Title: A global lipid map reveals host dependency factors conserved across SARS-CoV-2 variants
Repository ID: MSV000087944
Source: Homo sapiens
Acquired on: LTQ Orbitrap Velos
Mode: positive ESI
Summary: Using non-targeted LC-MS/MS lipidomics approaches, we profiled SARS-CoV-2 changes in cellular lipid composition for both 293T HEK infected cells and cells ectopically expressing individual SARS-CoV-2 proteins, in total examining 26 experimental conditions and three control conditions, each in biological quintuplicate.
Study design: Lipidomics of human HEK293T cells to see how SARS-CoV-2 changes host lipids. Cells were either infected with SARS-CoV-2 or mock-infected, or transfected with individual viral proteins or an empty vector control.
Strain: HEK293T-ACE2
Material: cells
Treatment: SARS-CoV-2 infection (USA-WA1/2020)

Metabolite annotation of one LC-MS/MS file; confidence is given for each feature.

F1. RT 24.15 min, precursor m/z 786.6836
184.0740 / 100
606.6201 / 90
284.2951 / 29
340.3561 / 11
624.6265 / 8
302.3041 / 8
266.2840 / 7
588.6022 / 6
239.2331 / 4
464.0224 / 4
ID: HexCer 40:0;O2, C46H91NO8, [M+H]+ (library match). Class: hexosylceramide.
Peak assignments: m/z 606.6201 C40H80NO2+; m/z 284.2951 C18H38NO+; m/z 184.0740 C9H12O4+•

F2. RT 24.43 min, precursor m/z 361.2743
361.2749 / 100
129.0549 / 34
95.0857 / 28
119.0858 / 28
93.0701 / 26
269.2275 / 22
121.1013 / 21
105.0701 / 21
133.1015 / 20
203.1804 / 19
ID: Ion formula C23H37O3+; adduct and structure open.
Peak assignments: m/z 361.2749 precursor; m/z 269.2275 C20H29+; m/z 203.1804 C15H23+; m/z 133.1015 C10H13+; m/z 129.0549 C6H9O3+; m/z 121.1013 C9H13+; m/z 119.0858 C9H11+; m/z 105.0701 C8H9+; m/z 95.0857 C7H11+; m/z 93.0701 C7H9+

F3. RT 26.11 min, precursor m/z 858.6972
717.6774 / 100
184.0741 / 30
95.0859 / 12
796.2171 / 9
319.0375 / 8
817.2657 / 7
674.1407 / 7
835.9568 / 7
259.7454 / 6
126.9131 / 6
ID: Ion formula C49H97NO8P+; adduct and structure open. Likely class: Glycerophospholipids.
Peak assignments: m/z 717.6774 C47H89O4+; m/z 184.0741 C5H15NO4P+; m/z 95.0859 C7H11+

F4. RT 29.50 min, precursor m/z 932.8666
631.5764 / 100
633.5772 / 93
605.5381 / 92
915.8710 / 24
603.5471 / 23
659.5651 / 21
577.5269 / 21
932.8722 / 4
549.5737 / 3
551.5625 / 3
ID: Ion formula C59H114NO6+; adduct and structure open. Likely class: Glycerolipids.
Peak assignments: m/z 932.8722 precursor; m/z 605.5381 C38H71NO4+•
